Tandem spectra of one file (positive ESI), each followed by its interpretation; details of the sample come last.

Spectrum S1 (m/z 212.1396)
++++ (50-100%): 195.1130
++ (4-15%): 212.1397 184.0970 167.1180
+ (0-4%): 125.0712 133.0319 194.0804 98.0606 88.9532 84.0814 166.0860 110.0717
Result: Composition C10H18N3O2+; not identified further. (p = 0.98). RT 21 s.
Structure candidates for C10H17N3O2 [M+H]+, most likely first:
14% NCCCC1NC(=O)C2CCCN2C1=O
86% something else
Peak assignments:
167.1180 C9H15N2O+ (CH3NO lost)
195.1130 C10H15N2O2+ (NH3 lost)
212.1397 precursor

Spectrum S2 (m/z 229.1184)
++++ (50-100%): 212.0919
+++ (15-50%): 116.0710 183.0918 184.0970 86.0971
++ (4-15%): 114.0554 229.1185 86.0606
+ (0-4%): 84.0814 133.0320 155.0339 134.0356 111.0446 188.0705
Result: Ion C10H17N2O4+, likely [M+H]+ of C10H16N2O4; structure open. Class: Carboxylic acids and derivatives. (p = 0.97). RT 24 s.
Structure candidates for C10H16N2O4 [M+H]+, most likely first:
22% NC(=O)CCCC(=O)N1CCCC1C(=O)O (in silico)
5% CC(CC(N)=O)C(=O)N1CCCC1C(=O)O
73% something else
Peak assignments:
86.0606 C4H8NO+
86.0971 C5H12N+
114.0554 C5H8NO2+
116.0710 C5H10NO2+
184.0970 C9H14NO3+ (CH3NO lost)
212.0919 C10H14NO4+ (NH3 lost)
229.1185 precursor

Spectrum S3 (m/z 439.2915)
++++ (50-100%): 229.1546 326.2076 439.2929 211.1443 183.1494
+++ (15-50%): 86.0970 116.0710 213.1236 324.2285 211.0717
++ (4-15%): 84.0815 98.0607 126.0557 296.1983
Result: Ion C22H39N4O5+, likely [M+H]+ of C22H38N4O5; structure open. (p = 0.92). RT 27 s.
Structure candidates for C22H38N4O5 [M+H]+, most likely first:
13% CC(C)CC(N)C(=O)N1CCCC1C(=O)N1CCCC1C(=O)NC(CC(C)C)C(=O)O
6% CCC(C)C(N)C(=O)N1CCCC1C(=O)N1CCCC1C(=O)NC(CC(C)C)C(=O)O (in silico)
5% CCC(C)C(N)C(=O)N1CCCC1C(=O)N1CCCC1C(=O)NC(C(=O)O)C(C)CC (in silico)
4% CCC(C)C(NC(=O)C1CCCN1C(=O)C1CCCN1C(=O)C(N)CC(C)C)C(=O)O (in silico)
72% something else
Peak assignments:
84.0815 C5H10N+
86.0970 C5H12N+
98.0607 C5H8NO+
116.0710 C5H10NO2+
126.0557 C6H8NO2+
183.1494 C10H19N2O+
211.0717 C9H11N2O4+
211.1443 C11H19N2O2+
213.1236 C10H17N2O3+
229.1546 C11H21N2O3+
296.1983 C15H26N3O3+
324.2285 C17H30N3O3+
326.2076 C16H28N3O4+
439.2929 precursor

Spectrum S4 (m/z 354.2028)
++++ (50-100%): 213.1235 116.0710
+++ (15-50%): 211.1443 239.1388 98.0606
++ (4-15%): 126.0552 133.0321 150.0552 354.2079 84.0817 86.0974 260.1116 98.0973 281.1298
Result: Ion C17H28N3O5+, likely [M+H]+ of C17H27N3O5; structure open. Class: Polypeptides. (p = 0.94). RT 27 s.
Peak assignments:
84.0817 C5H10N+
86.0974 C5H12N+
98.0606 C5H8NO+
98.0973 C6H12N+
116.0710 C5H10NO2+
126.0552 C6H8NO2+
150.0552 C8H8NO2+
211.1443 C11H19N2O2+
213.1235 C10H17N2O3+
239.1388 C12H19N2O3+

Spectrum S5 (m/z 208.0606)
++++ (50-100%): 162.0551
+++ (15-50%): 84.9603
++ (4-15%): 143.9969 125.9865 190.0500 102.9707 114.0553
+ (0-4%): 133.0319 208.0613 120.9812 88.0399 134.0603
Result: Ion C10H10NO4+, likely [M+H]+ of C10H9NO4; structure open. Class: Indoles and derivatives. (p = 0.95). RT 34 s.
Structure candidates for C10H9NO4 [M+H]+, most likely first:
9% 2-(6-hydroxy-2-oxo-1,3-dihydroindol-3-yl)acetic acid, O=C(O)CC1C(=O)Nc2cc(O)ccc21
6% 2-(7-hydroxy-2-oxo-1,3-dihydroindol-3-yl)acetic acid, O=C(O)CC1C(=O)Nc2c(O)cccc21
4% 2-(5-hydroxy-2-oxo-1,3-dihydroindol-3-yl)acetic acid, O=C(O)CC1C(=O)Nc2ccc(O)cc21 (in silico)
3% 2-(5,6-dihydroxy-1H-indol-3-yl)acetic acid, O=C(O)Cc1c[nH]c2cc(O)c(O)cc12
78% something else
Peak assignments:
162.0551 C9H8NO2+ (CH2O2 lost)
190.0500 C10H8NO3+ (H2O lost)
208.0613 precursor

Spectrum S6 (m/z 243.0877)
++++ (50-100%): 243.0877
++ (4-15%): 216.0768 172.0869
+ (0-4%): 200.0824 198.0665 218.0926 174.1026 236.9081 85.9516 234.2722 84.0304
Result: lumichrome, Cc1cc2nc3[nH]c(=O)[nH]c(=O)c3nc2cc1C; C12H10N4O2, [M+H]+. No standard was run. Class: Pteridines and derivatives. (p = 0.95). RT 212 s.
Structure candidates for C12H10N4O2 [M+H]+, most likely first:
95% lumichrome, Cc1cc2nc3[nH]c(=O)[nH]c(=O)c3nc2cc1C
5% something else
Peak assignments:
172.0869 C10H10N3+ (C2HNO2 lost)
198.0665 C11H8N3O+ (CH3NO lost)
200.0824 C11H10N3O+ (HNCO lost)
216.0768 C11H10N3O2+ (HCN lost)
243.0877 precursor

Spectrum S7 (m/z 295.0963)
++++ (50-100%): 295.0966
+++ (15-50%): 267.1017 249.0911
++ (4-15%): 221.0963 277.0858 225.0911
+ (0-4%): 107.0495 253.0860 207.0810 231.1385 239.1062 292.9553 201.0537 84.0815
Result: Composition C18H15O4+; not identified further. (p = 1.00). RT 237 s.
Peak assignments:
221.0963 C16H13O+ (C2H2O3 lost)
225.0911 C15H13O2+ (C3H2O2 lost)
249.0911 C17H13O2+ (CH2O2 lost)
267.1017 C17H15O3+ (CO lost)
277.0858 C18H13O3+ (H2O lost)
295.0966 precursor

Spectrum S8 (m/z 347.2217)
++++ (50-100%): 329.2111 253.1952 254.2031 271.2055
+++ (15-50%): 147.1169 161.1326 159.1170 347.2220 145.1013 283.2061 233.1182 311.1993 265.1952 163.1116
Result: Composition C21H31O4+; not identified further. Class: Steroids and steroid derivatives. (p = 0.99). RT 240 s.
Peak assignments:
145.1013 C11H13+
147.1169 C11H15+
159.1170 C12H15+
161.1326 C12H17+
163.1116 C11H15O+
233.1182 C14H17O3+
253.1952 C19H25+ (C2H6O4 lost)
254.2031 C19H26+•
265.1952 C20H25+ (CH6O4 lost)
271.2055 C19H27O+ (C2H4O3 lost)
283.2061 C20H27O+ (CH2O2 + H2O lost)
329.2111 C21H29O3+ (H2O lost)
347.2220 precursor

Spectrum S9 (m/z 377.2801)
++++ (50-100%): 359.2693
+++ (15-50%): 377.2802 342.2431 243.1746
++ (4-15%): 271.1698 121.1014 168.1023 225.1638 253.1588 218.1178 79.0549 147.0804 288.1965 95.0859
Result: Ion C22H37N2O3+, likely [M+H]+ of C22H36N2O3; structure open. (p = 0.73). RT 259 s.
Peak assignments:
79.0549 C6H7+
95.0859 C7H11+
147.0804 C10H11O+
168.1023 C9H14NO2+
218.1178 C13H16NO2+
243.1746 C17H23O+
288.1965 C18H26NO2+ (C4H11NO lost)
342.2431 C22H32NO2+ (H2O + NH3 lost)
359.2693 C22H35N2O2+ (H2O lost)
377.2802 precursor

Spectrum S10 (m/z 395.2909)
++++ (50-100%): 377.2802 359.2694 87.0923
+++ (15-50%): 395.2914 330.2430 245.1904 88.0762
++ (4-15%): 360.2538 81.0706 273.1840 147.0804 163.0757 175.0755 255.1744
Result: Composition C22H39N2O4+; not identified further. (p = 0.94). RT 267 s.
Peak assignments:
81.0706 C6H9+
87.0923 C4H11N2+
88.0762 C4H10NO+
147.0804 C10H11O+
163.0757 C10H11O2+
175.0755 C11H11O2+
245.1904 C17H25O+
330.2430 C21H32NO2+ (CH7NO2 lost)
359.2694 C22H35N2O2+ (2 H2O lost)
360.2538 C22H34NO3+ (H2O + NH3 lost)
377.2802 C22H37N2O3+ (H2O lost)
395.2914 precursor

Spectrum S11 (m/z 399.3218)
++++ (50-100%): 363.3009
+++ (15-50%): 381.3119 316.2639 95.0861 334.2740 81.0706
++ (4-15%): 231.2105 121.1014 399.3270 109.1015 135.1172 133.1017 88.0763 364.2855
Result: Ion C22H43N2O4+, likely [M+H]+ of C22H42N2O4; structure open. (p = 0.78). RT 271 s.
Peak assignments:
81.0706 C6H9+
88.0763 C4H10NO+
95.0861 C7H11+
109.1015 C8H13+
133.1017 C10H13+
316.2639 C21H34NO+ (CH9NO3 lost)
334.2740 C21H36NO2+ (CH7NO2 lost)
363.3009 C22H39N2O2+ (2 H2O lost)
364.2855 C22H38NO3+ (H2O + NH3 lost)
381.3119 C22H41N2O3+ (H2O lost)
399.3270 precursor

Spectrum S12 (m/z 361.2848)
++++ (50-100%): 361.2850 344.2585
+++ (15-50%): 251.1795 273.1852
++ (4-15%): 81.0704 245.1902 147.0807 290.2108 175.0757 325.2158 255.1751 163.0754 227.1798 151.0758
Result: Ion formula probably C22H37N2O2+. (p = 0.53). RT 272 s.
Peak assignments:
81.0704 C6H9+
147.0807 C10H11O+
151.0758 C9H11O2+
163.0754 C10H11O2+
175.0757 C11H11O2+
227.1798 C17H23+
245.1902 C17H25O+
251.1795 C19H23+
273.1852 C18H25O2+ (C4H12N2 lost)
344.2585 C22H34NO2+ (NH3 lost)
361.2850 precursor

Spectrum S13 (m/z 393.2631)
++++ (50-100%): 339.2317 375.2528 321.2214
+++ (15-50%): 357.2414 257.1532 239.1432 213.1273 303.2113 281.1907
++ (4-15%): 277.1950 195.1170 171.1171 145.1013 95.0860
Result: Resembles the [M+H]+ spectrum of 3-alpha-7-beta-12-keto (CC(CCC(=O)O)C1CCC2C3C(O)CC4CC(O)CCC4(C)C3CC(=O)C12C, m/z 407.2792); the precursor differs by -CH2. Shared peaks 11, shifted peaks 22. That gives C23H36O5 ([M+H]+). The formula is firmer than the structure. RT 278 s.
Peak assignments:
95.0860 C7H11+
145.1013 C11H13+
171.1171 C13H15+
195.1170 C15H15+
213.1273 C15H17O+
281.1907 C20H25O+
303.2113 C23H27+ (H10O5 lost)
321.2214 C23H29O+ (H8O4 lost)
339.2317 C23H31O2+ (3 H2O lost)
375.2528 C23H35O4+ (H2O lost)

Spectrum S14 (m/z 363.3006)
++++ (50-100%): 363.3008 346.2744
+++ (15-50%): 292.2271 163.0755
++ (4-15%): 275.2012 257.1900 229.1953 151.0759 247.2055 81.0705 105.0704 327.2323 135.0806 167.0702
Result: Composition C22H39N2O2+; not identified further. (p = 0.97). RT 283 s.
Peak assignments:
81.0705 C6H9+
105.0704 C8H9+
135.0806 C9H11O+
151.0759 C9H11O2+
163.0755 C10H11O2+
229.1953 C17H25+
247.2055 C17H27O+
275.2012 C18H27O2+ (C4H12N2 lost)
292.2271 C18H30NO2+ (C4H9N lost)
346.2744 C22H36NO2+ (NH3 lost)
363.3008 precursor

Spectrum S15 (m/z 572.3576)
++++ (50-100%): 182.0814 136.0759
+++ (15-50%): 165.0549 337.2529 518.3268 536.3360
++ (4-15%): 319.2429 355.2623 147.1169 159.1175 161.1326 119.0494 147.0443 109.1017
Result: Ion C33H50NO7+, likely [M+H]+ of C33H49NO7; structure open. Class: Steroids and steroid derivatives. (p = 0.96). RT 283 s.
Peak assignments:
109.1017 C8H13+
119.0494 C8H7O+
136.0759 C8H10NO+
147.0443 C9H7O2+
147.1169 C11H15+
159.1175 C12H15+
161.1326 C12H17+
165.0549 C9H9O3+
182.0814 C9H12NO3+
319.2429 C24H31+
337.2529 C24H33O+
518.3268 C33H44NO4+ (3 H2O lost)

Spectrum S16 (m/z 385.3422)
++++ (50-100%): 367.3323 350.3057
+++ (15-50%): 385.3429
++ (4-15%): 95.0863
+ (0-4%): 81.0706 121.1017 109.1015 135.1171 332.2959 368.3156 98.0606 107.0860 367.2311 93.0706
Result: Ion C22H45N2O3+, likely [M+H]+ of C22H44N2O3; structure open. (p = 0.97). RT 285 s.
Peak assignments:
95.0863 C7H11+
350.3057 C22H40NO2+ (H2O + NH3 lost)
367.3323 C22H43N2O2+ (H2O lost)
385.3429 precursor

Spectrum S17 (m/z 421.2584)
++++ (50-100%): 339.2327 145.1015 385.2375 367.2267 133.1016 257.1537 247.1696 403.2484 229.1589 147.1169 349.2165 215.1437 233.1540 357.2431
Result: Composition C24H37O6+; not identified further. Class: Steroids and steroid derivatives. (p = 0.99). RT 285 s.
Peak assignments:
133.1016 C10H13+
145.1015 C11H13+
147.1169 C11H15+
215.1437 C15H19O+
229.1589 C16H21O+
233.1540 C15H21O2+
247.1696 C16H23O2+
257.1537 C17H21O2+
339.2327 C23H31O2+ (CH6O4 lost)
349.2165 C24H29O2+ (H8O4 lost)
357.2431 C23H33O3+ (CH2O2 + H2O lost)
367.2267 C24H31O3+ (3 H2O lost)
385.2375 C24H33O4+ (2 H2O lost)
403.2484 C24H35O5+ (H2O lost)

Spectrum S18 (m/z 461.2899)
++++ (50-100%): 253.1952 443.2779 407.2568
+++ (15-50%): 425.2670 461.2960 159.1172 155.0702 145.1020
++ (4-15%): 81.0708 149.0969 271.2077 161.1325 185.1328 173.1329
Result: Composition C27H41O6+; not identified further. Class: Steroids and steroid derivatives. (p = 0.99). RT 287 s.
Peak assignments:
81.0708 C6H9+
145.1020 C11H13+
149.0969 C10H13O+
155.0702 C8H11O3+
159.1172 C12H15+
161.1325 C12H17+
173.1329 C13H17+
185.1328 C14H17+
253.1952 C19H25+
461.2960 precursor

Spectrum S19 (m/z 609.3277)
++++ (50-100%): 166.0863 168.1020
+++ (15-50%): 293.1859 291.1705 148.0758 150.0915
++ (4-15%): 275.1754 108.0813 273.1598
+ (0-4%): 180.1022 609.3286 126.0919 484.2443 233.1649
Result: Composition C33H45N4O7+; not identified further. (p = 0.96). RT 290 s.
Peak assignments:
108.0813 C7H10N+
148.0758 C9H10NO+
150.0915 C9H12NO+
166.0863 C9H12NO2+
168.1020 C9H14NO2+
273.1598 C16H21N2O2+
275.1754 C16H23N2O2+
291.1705 C16H23N2O3+
293.1859 C16H25N2O3+
609.3286 precursor

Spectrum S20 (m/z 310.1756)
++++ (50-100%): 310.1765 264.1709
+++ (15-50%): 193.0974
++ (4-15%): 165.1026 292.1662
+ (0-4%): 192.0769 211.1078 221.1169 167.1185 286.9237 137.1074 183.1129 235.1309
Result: Ion C15H24N3O4+, likely [M+H]+ of C15H23N3O4; structure open. Class: Carboxylic acids and derivatives. (p = 0.98). RT 295 s.
Peak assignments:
165.1026 C9H13N2O+
192.0769 C9H10N3O2+
193.0974 C10H13N2O2+
211.1078 C10H15N2O3+ (C5H9NO lost)
264.1709 C14H22N3O2+ (CH2O2 lost)
292.1662 C15H22N3O3+ (H2O lost)
310.1765 precursor

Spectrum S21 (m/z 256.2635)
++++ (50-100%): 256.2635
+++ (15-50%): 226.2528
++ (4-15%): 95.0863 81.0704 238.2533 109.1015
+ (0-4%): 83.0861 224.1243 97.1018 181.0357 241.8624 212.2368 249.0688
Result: Composition C16H34NO+; not identified further. (p = 1.00). RT 303 s.
Peak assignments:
81.0704 C6H9+
83.0861 C6H11+
95.0863 C7H11+
97.1018 C7H13+
109.1015 C8H13+
212.2368 C14H30N+ (C2H4O lost)
226.2528 C15H32N+ (CH2O lost)
238.2533 C16H32N+ (H2O lost)
256.2635 precursor

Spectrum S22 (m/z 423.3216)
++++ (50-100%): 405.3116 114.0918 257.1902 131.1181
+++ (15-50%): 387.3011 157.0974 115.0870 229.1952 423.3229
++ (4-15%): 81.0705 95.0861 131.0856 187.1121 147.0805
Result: Ion C24H43N2O4+, likely [M+H]+ of C24H42N2O4; structure open. (p = 0.88). RT 304 s.
Peak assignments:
81.0705 C6H9+
95.0861 C7H11+
114.0918 C6H12NO+
115.0870 C5H11N2O+
131.0856 C10H11+
131.1181 C6H15N2O+
147.0805 C10H11O+
157.0974 C7H13N2O2+
187.1121 C13H15O+
229.1952 C17H25+
387.3011 C24H39N2O2+ (2 H2O lost)
405.3116 C24H41N2O3+ (H2O lost)
423.3229 precursor

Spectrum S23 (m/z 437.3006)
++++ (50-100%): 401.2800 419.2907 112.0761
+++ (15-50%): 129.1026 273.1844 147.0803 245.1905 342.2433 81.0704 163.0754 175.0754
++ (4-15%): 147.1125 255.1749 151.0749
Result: Ion formula probably C24H41N2O5+. (p = 0.69). RT 312 s.
Peak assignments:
81.0704 C6H9+
112.0761 C6H10NO+
129.1026 C6H13N2O+
147.0803 C10H11O+
147.1125 C6H15N2O2+
151.0749 C9H11O2+
163.0754 C10H11O2+
175.0754 C11H11O2+
245.1905 C17H25O+
342.2433 C22H32NO2+ (C2H9NO3 lost)
401.2800 C24H37N2O3+ (2 H2O lost)
419.2907 C24H39N2O4+ (H2O lost)

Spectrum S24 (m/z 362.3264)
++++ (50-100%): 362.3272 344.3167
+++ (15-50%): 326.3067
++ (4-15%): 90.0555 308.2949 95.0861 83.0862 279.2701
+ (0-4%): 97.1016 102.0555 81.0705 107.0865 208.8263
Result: Ion C20H44NO4+, likely [M+H]+ of C20H43NO4; structure open. (p = 0.99). RT 319 s.
Peak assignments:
81.0705 C6H9+
83.0862 C6H11+
90.0555 C3H8NO2+
95.0861 C7H11+
97.1016 C7H13+
102.0555 C4H8NO2+
308.2949 C20H38NO+ (3 H2O lost)
326.3067 C20H40NO2+ (2 H2O lost)
344.3167 C20H42NO3+ (H2O lost)
362.3272 precursor

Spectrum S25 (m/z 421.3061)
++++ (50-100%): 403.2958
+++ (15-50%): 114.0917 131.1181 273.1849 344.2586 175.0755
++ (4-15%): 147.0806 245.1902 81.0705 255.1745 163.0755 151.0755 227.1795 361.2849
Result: Ion C24H41N2O4+, likely [M+H]+ of C24H40N2O4; structure open. (p = 0.82). RT 327 s.
Peak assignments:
81.0705 C6H9+
114.0917 C6H12NO+
131.1181 C6H15N2O+
147.0806 C10H11O+
151.0755 C9H11O2+
163.0755 C10H11O2+
175.0755 C11H11O2+
227.1795 C17H23+
245.1902 C17H25O+
273.1849 C18H25O2+
344.2586 C22H34NO2+ (C2H7NO2 lost)
361.2849 C22H37N2O2+ (C2H4O2 lost)
403.2958 C24H39N2O3+ (H2O lost)

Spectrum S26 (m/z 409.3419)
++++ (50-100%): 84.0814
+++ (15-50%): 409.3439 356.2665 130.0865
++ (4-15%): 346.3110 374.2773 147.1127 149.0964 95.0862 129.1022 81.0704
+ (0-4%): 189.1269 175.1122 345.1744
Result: Ion C24H45N2O3+, likely [M+H]+ of C24H44N2O3; structure open. Class: Carboxylic acids and derivatives. (p = 0.95). RT 337 s.
Peak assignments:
81.0704 C6H9+
84.0814 C5H10N+
95.0862 C7H11+
129.1022 C6H13N2O+
130.0865 C6H12NO2+
147.1127 C6H15N2O2+
149.0964 C10H13O+
346.3110 C23H40NO+ (CH5NO2 lost)
409.3439 precursor

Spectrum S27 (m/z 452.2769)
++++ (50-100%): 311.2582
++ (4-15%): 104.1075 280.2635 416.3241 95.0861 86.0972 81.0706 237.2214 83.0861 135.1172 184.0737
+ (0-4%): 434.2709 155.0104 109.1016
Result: LPE 16:1, C21H42NO7P, [M+H]+; lysophosphatidylethanolamine by its class-specific fragments. RT 342 s.
Peak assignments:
81.0706 C6H9+
83.0861 C6H11+
95.0861 C7H11+
237.2214 C16H29O+
280.2635 C18H34NO+
311.2582 C19H35O3+

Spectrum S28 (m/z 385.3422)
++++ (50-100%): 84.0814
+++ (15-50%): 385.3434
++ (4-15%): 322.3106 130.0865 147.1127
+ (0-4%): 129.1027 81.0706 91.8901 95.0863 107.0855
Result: Ion C22H45N2O3+, likely [M+H]+ of C22H44N2O3; structure open. Class: Carboxylic acids and derivatives. (p = 0.99). RT 344 s.
Structure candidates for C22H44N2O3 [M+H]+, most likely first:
18% 2-amino-6-(hexadecanoylamino)hexanoic acid, CCCCCCCCCCCCCCCC(=O)NCCCCC(N)C(=O)O
12% Lys-C16:0, CCCCCCCCCCCCCCCC(=O)NC(CCCCN)C(=O)O
70% something else
Peak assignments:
84.0814 C5H10N+
130.0865 C6H12NO2+
147.1127 C6H15N2O2+
322.3106 C21H40NO+ (CH5NO2 lost)
385.3434 precursor

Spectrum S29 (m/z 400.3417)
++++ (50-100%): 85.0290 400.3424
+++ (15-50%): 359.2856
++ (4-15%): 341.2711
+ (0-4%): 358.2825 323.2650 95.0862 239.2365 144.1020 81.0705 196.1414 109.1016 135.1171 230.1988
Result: [M+H]+ of CAR 16:0, C23H45NO4 (rule-based lipid annotation). RT 345 s.
Peak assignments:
85.0290 C4H5O2+
400.3424 precursor

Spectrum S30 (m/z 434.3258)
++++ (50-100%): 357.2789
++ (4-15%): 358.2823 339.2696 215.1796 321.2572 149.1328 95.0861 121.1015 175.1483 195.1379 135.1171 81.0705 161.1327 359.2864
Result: Ion formula probably C26H44NO4+. (p = 0.53). RT 346 s.
Peak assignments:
81.0705 C6H9+
95.0861 C7H11+
149.1328 C11H17+
161.1327 C12H17+
175.1483 C13H19+
195.1379 C12H19O2+
215.1796 C16H23+
321.2572 C24H33+
339.2696 C24H35O+ (C2H9NO3 lost)
357.2789 C24H37O2+ (C2H7NO2 lost)

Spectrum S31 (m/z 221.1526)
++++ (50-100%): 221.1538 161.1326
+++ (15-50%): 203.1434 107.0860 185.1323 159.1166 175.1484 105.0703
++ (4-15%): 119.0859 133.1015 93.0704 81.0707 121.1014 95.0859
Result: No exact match. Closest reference: Walleminone, C=C1CC(O)C(O)C(C)C(=O)CC2C1CC2(C)C ([M+H-H2O]+ 235.1693), shifted by -14.0157 (-CH2). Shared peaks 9, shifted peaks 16. Ion formula C14H21O2+. The scaffold is a hypothesis. RT 347 s.
Peak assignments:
81.0707 C6H9+
93.0704 C7H9+
95.0859 C7H11+
105.0703 C8H9+
107.0860 C8H11+
119.0859 C9H11+
133.1015 C10H13+ (C4H8O2 lost)
159.1166 C12H15+ (C2H6O2 lost)
161.1326 C12H17+ (C2H4O2 lost)
175.1484 C13H19+ (CH2O2 lost)
185.1323 C14H17+ (2 H2O lost)
203.1434 C14H19O+ (H2O lost)
221.1538 precursor

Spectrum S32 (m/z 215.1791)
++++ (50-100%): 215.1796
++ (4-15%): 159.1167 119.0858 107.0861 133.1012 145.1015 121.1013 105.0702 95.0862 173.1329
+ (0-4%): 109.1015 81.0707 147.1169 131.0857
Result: Composition C16H23+; not identified further. (p = 1.00). RT 349 s.
Peak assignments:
81.0707 C6H9+
95.0862 C7H11+
105.0702 C8H9+
107.0861 C8H11+
109.1015 C8H13+
119.0858 C9H11+ (C7H12 lost)
131.0857 C10H11+ (C6H12 lost)
133.1012 C10H13+ (C6H10 lost)
145.1015 C11H13+ (C5H10 lost)
147.1169 C11H15+ (C5H8 lost)
159.1167 C12H15+ (C4H8 lost)
173.1329 C13H17+ (C3H6 lost)
215.1796 precursor

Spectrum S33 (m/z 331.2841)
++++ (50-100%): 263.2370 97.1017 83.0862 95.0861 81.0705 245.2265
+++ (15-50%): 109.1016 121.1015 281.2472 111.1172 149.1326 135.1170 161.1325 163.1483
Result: Ion C19H39O4+, likely [M+H]+ of C19H38O4; structure open. Class: Fatty Acyls. (p = 0.99). RT 358 s.
Structure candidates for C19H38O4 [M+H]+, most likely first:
17% methyl 10,18-dihydroxyoctadecanoate, COC(=O)CCCCCCCCC(O)CCCCCCCCO
16% methyl 9,18-dihydroxyoctadecanoate, COC(=O)CCCCCCCC(O)CCCCCCCCCO
6% methyl 9,10-dihydroxyoctadecanoate, CCCCCCCCC(O)C(O)CCCCCCCC(=O)OC
61% something else
Peak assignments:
81.0705 C6H9+
83.0862 C6H11+
95.0861 C7H11+
97.1017 C7H13+
109.1016 C8H13+
111.1172 C8H15+
149.1326 C11H17+
161.1325 C12H17+
163.1483 C12H19+
245.2265 C18H29+ (CH10O4 lost)
263.2370 C18H31O+ (CH8O3 lost)
281.2472 C18H33O2+ (CH6O2 lost)

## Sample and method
Organism: Mus musculus
Instrument: Q Exactive
Sample: health: healthy; method: C18 reverse phase, ESI positive, Q Exactive, microflow; material: feces; treatment: iron-deficient diet; diet phase: returned to normal diet; time: day 12; extract: methanol-water (4:1)
Study: 09182020 Mouse diet study microflow
Keywords: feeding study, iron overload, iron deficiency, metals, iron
